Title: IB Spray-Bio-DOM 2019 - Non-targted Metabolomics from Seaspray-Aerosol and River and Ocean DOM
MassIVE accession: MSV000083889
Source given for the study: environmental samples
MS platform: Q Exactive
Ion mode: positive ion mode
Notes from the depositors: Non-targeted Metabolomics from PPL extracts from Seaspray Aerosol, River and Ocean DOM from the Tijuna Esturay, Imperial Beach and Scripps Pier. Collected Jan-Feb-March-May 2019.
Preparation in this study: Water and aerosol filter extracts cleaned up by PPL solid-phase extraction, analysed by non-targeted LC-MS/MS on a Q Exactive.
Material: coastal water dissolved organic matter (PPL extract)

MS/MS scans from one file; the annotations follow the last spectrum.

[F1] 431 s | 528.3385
strong [> 20 %]: 229.1438 [C12H21O4+] | medium [5–20 %]: 273.1700 [C14H25O5+]	89.0599 [C4H9O2+]	317.1963	493.3015 [C24H45O10+ (H2O + NH3 lost)]	133.0861 | weak [≤ 5 %]: 139.1119 [C9H15O+]	121.1013	361.2224	215.1282	405.2488	211.1329
[F2] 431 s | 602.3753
strong [> 20 %]: 183.1382 [C11H19O2+]	139.1119 [C9H15O+]	103.0391 [C4H7O3+]	89.0599 [C4H9O2+]	133.0861	121.1013 [C9H13+]	103.0755 [C5H11O2+]	201.1488 [C11H21O3+]	259.1545 [C13H23O5+]	87.0443 [C4H7O2+]	245.1751 [C13H25O4+] | medium [5–20 %]: 157.1227 [C9H17O2+]	81.0701 [C6H9+]	177.1124 [C8H17O4+]	289.2014 [C15H29O5+]	521.3325 [C26H49O10+ (CH7NO3 lost)]	199.1332 [C11H19O3+]	93.0700 [C7H9+]
[F3] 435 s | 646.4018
strong [> 20 %]: 183.1382 [C11H19O2+]	89.0599 [C4H9O2+]	139.1120 [C9H15O+]	103.0391 [C4H7O3+]	133.0861	121.1013 [C9H13+]	201.1487 [C11H21O3+]	87.0443 [C4H7O2+]	259.1544 [C13H23O5+] | medium [5–20 %]: 245.1752 [C13H25O4+]	103.0755 [C5H11O2+]	177.1124 [C8H17O4+]	199.1332 [C11H19O3+]	81.0701 [C6H9+]	157.1226 [C9H17O2+]	93.0700 [C7H9+]	215.1283 [C11H19O4+]	289.2015 [C15H29O5+]
[F4] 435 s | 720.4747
strong [> 20 %]: 183.1382 [C11H19O2+]	89.0599 [C4H9O2+]	133.0861	139.1119 [C9H15O+]	121.1013 [C9H13+] | medium [5–20 %]: 201.1487 [C11H21O3+]	245.1751 [C13H25O4+]	177.1124 [C8H17O4+]	289.2014 [C15H29O5+]	87.0442 [C4H7O2+]	81.0701 [C6H9+]	93.0700 [C7H9+]	157.1226 [C9H17O2+]	95.0856 [C7H11+]	199.1332 [C11H19O3+]	97.0649 [C6H9O+] | weak [≤ 5 %]: 117.0911 [C6H13O2+]	99.0442 [C5H7O2+]
[F5] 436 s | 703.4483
strong [> 20 %]: 183.1383 [C11H19O2+]	89.0599 [C4H9O2+]	133.0862	139.1120 [C9H15O+]	121.1013 [C9H13+] | medium [5–20 %]: 289.2015 [C15H29O5+]	201.1489 [C11H21O3+]	81.0702 [C6H9+]	87.0443 [C4H7O2+]	245.1752 [C13H25O4+]	177.1123 [C8H17O4+]	93.0700 [C7H9+]	95.0856 [C7H11+]	99.0442 [C5H7O2+]	215.1280 [C11H19O4+]	199.1330 [C11H19O3+]	97.0650 [C6H9O+]	79.0544 [C6H7+]
[F6] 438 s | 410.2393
strong [> 20 %]: 215.1282 [C11H19O4+ (C7H17NO5 lost)] | medium [5–20 %]: 117.0548 [C5H9O3+]	197.1175 [C11H17O3+]	259.1544 [C13H23O5+ (C5H13NO4 lost)] | weak [≤ 5 %]: 121.0755	199.1330 [C11H19O3+]	229.1435 [C12H21O4+ (C6H15NO5 lost)]	125.0963 [C8H13O+]	97.1013	99.0441	375.2044	331.1758	393.2141	287.1495
[F7] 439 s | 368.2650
strong [> 20 %]: 169.1225 [C10H17O2+ (C7H21NO5 lost)]	125.0962 [C8H13O+]	319.2119 [C16H31O6+ (CH7NO lost)]	97.1013 [C7H13+]	89.0598 [C4H9O2+]	231.1593	133.0860	351.2381 [C17H35O7+ (NH3 lost)]	187.1330 [C10H19O3+ (C7H19NO4 lost)] | medium [5–20 %]: 157.1225 [C9H17O2+]	195.1228 [C8H19O5+ (C9H19NO2 lost)]	143.1068 [C8H15O2+]	83.0857 [C6H11+]	107.0856 [C8H11+]	177.1123 [C8H17O4+ (C9H21NO3 lost)]	99.0441 [C5H7O2+]	275.1856 [C14H27O5+ (C3H11NO2 lost)]	81.0701 [C6H9+]
[F8] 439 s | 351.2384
strong [> 20 %]: 169.1225 [C10H17O2+ (C7H18O5 lost)]	125.0963 [C8H13O+]	97.1013 [C7H13+]	89.0599 [C4H9O2+]	133.0861 | medium [5–20 %]: 187.1331 [C10H19O3+ (C7H16O4 lost)]	319.2119 [C16H31O6+ (CH4O lost)]	231.1594 [C12H23O4+ (C5H12O3 lost)]	83.0857 [C6H11+]	107.0857 [C8H11+]	157.1226 [C9H17O2+ (C8H18O5 lost)]	143.1069 [C8H15O2+]	81.0701 [C6H9+]	195.1229 [C8H19O5+ (C9H16O2 lost)]	99.0442 [C5H7O2+]	79.0545 [C6H7+] | weak [≤ 5 %]: 177.1125 [C8H17O4+ (C9H18O3 lost)]	107.0705

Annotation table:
F1 (528.3385): C24H50NO11+; most likely C24H46O11 as [M+NH4]+. No structure assigned.
F2 (602.3753): C27H56NO13+; most likely C27H52O13 as [M+NH4]+. No structure assigned.
F3 (646.4018): C29H60NO14+; most likely C29H56O14 as [M+NH4]+. No structure assigned.
F4 (720.4747): C33H70NO15+; most likely C33H66O15 as [M+NH4]+. No structure assigned.
F5 (703.4483): The ion is C33H67O15+. Another ion of the same compound would help confirm this.
F6 (410.2393): C18H36NO9+; most likely C18H32O9 as [M+NH4]+. No structure assigned.
F7 (368.2650): C17H38NO7+; most likely C17H34O7 as [M+NH4]+. No structure assigned.
F8 (351.2384): C17H35O7+; most likely C17H34O7 as [M+H]+. No structure assigned. Class: Fatty Acyls.
